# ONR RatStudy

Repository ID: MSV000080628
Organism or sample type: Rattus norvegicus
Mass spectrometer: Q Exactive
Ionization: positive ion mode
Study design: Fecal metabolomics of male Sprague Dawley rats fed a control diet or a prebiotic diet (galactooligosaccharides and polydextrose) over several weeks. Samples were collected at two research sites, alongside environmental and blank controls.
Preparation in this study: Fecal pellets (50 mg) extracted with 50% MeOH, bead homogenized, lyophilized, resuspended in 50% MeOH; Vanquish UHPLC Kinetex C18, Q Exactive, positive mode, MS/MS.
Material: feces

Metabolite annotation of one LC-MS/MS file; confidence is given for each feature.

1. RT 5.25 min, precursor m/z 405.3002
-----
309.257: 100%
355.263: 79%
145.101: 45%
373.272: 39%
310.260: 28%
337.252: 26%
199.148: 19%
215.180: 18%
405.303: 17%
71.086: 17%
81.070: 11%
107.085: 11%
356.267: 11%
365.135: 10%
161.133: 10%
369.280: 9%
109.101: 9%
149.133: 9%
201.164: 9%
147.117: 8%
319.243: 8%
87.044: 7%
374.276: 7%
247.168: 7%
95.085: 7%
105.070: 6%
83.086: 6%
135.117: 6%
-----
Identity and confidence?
C25H40O4, [M+H]+: methyl (3alpha)-3-hydroxy-12-oxocholan-24-oate or an isomer (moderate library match). COC(=O)CCC(C)C1CCC2C3CCC4CC(O)CCC4(C)C3CC(=O)C12C.
Peak formulas, by exact mass: 81.070 = C6H9+; 95.085 = C7H11+; 105.070 = C8H9+; 107.085 = C8H11+; 109.101 = C8H13+; 135.117 = C10H15+; 145.101 = C11H13+; 147.117 = C11H15+; 149.133 = C11H17+; 161.133 = C12H17+; 199.148 = C15H19+; 201.164 = C15H21+; 215.180 = C16H23+; 309.257 = C23H33+ (loss of C2H8O4); 319.243 = C24H31+ (loss of CH10O4); 337.252 = C24H33O+ (loss of CH8O3); 355.263 = C24H35O2+ (loss of CH6O2); 369.280 = C25H37O2+ (loss of 2 H2O); 373.272 = C24H37O3+ (loss of CH4O); 405.303 = precursor

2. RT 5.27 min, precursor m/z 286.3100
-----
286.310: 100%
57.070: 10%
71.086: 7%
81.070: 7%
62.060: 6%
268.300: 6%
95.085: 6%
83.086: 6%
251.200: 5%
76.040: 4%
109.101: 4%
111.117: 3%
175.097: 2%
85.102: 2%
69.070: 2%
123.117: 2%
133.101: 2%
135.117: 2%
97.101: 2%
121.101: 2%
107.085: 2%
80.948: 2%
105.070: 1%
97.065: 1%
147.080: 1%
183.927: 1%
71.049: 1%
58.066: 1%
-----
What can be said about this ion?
Likely formula C18H39NO ([M+H]+, ion C18H40NO+). (p = 0.79).
Peak formulas, by exact mass: 57.070 = C4H9+; 58.066 = C3H8N+; 62.060 = C2H8NO+; 69.070 = C5H9+; 71.049 = C4H7O+; 71.086 = C5H11+; 81.070 = C6H9+; 83.086 = C6H11+; 85.102 = C6H13+; 95.085 = C7H11+; 97.101 = C7H13+; 109.101 = C8H13+; 111.117 = C8H15+; 123.117 = C9H15+; 268.300 = C18H38N+ (loss of H2O); 286.310 = precursor

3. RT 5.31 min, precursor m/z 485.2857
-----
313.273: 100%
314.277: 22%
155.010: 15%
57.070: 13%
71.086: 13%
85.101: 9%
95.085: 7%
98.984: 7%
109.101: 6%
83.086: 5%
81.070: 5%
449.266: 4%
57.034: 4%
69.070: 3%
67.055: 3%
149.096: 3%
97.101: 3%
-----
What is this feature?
Tentative: LPG 16:0 (C22H45O9P, [M+H]+). Branching and the place of the chain on the backbone are not determined.
Peak formulas, by exact mass: 109.101 = C8H13+; 155.010 = C3H8O5P+; 313.273 = C19H37O3+; 449.266 = C22H42O7P+ (loss of 2 H2O)

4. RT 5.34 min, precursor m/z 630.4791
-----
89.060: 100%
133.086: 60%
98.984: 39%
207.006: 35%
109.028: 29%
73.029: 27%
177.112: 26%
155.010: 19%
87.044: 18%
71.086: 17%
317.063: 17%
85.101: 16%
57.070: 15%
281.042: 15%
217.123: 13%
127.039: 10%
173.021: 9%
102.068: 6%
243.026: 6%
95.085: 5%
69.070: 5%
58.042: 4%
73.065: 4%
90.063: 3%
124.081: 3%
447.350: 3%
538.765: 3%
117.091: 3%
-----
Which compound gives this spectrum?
Likely formula C31H64O11 ([M+NH4]+, ion C31H68NO11+). (p = 0.98).
Peak formulas, by exact mass: 57.070 = C4H9+; 69.070 = C5H9+; 71.086 = C5H11+; 73.029 = C3H5O2+; 85.101 = C6H13+; 87.044 = C4H7O2+; 89.060 = C4H9O2+; 95.085 = C7H11+; 109.028 = C6H5O2+; 127.039 = C6H7O3+; 133.086 = C6H13O3+; 177.112 = C8H17O4+; 217.123 = C14H17O2+
Structure candidates for C31H64O11 [M+NH4]+, most likely first: CCCCCCCCCCCOCCOCCOCCOCCOCCOCCOCCOCCOCCOCCO 0.45; CCCCCC(CCCCC)OCCOCCOCCOCCOCCOCCOCCOCCOCCOCCO 0.07; none of these 0.48

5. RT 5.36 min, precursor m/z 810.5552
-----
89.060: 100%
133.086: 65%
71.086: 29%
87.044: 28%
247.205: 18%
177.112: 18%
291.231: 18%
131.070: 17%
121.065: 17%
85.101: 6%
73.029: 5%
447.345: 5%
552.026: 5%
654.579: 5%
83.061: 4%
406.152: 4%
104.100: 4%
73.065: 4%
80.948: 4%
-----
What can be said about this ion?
Likely formula C41H76O14 ([M+NH4]+, ion C41H80NO14+). (p = 0.92).
Peak formulas, by exact mass: 71.086 = C5H11+; 73.029 = C3H5O2+; 85.101 = C6H13+; 87.044 = C4H7O2+; 89.060 = C4H9O2+; 121.065 = C8H9O+; 131.070 = C6H11O3+; 133.086 = C6H13O3+; 177.112 = C8H17O4+; 247.205 = C17H27O+; 291.231 = C19H31O2+; 406.152 = C20H24NO8+
Structure candidates for C41H76O14 [M+NH4]+, most likely first: CCCCCCCCCc1ccc(OCCOCCOCCOCCOCCOCCOCCOCCOCCOCCOCCOCCOCCO)cc1 0.46; CCCCCCC(C)(C)c1ccc(OCCOCCOCCOCCOCCOCCOCCOCCOCCOCCOCCOCCOCCO)cc1 0.07; CCC(C)CCC(CC)c1ccc(OCCOCCOCCOCCOCCOCCOCCOCCOCCOCCOCCOCCOCCO)cc1 0.05; CCCCCC(C)(CC)c1ccc(OCCOCCOCCOCCOCCOCCOCCOCCOCCOCCOCCOCCOCCO)cc1 0.04; none of these 0.38

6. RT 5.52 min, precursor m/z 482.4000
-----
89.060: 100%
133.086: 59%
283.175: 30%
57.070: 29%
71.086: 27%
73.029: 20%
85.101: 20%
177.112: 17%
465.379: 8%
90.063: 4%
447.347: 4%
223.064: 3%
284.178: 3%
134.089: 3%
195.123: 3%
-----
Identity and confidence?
Ion formula C32H52NO2+; adduct and structure open. This ion alone may not settle the call. (p = 0.93).
Peak formulas, by exact mass: 57.070 = C4H9+; 71.086 = C5H11+; 73.029 = C3H5O2+; 85.101 = C6H13+

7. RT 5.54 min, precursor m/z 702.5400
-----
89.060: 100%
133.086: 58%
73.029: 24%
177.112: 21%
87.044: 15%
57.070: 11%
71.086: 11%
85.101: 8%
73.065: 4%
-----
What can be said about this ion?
Likely formula C35H72O12 ([M+NH4]+, ion C35H76NO12+). Likely class: Organooxygen compounds. (p = 0.93).
Peak formulas, by exact mass: 57.070 = C4H9+; 71.086 = C5H11+; 73.029 = C3H5O2+; 73.065 = C4H9O+; 85.101 = C6H13+; 87.044 = C4H7O2+; 89.060 = C4H9O2+; 133.086 = C6H13O3+; 177.112 = C8H17O4+
Structure candidates for C35H72O12 [M+NH4]+, most likely first: CCCCCCCCCCCCCOCCOCCOCCOCCOCCOCCOCCOCCOCCOCCOCCO 0.30; CC(C)CCCCCCCCCCOCCOCCOCCOCCOCCOCCOCCOCCOCCOCCOCCO 0.08; none of these 0.62

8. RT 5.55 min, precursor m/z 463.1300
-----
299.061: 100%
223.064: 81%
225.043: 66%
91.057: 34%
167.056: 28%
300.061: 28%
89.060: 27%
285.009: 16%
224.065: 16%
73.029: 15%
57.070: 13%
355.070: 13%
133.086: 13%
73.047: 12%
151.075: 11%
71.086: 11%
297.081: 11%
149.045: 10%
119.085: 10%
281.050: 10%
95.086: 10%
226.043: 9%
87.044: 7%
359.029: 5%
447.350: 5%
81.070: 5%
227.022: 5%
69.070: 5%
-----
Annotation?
Ion formula C23H22F3N2O3S+; adduct and structure open. (p = 0.99).
Peak formulas, by exact mass: 57.070 = C4H9+; 69.070 = C5H9+; 71.086 = C5H11+; 73.029 = C3H5O2+; 81.070 = C6H9+; 87.044 = C4H7O2+; 91.057 = C4H11S+; 95.086 = C7H11+; 119.085 = C9H11+; 151.075 = C9H11O2+; 297.081 = C20H10FN2+; 359.029 = C17H9F2N2O3S+
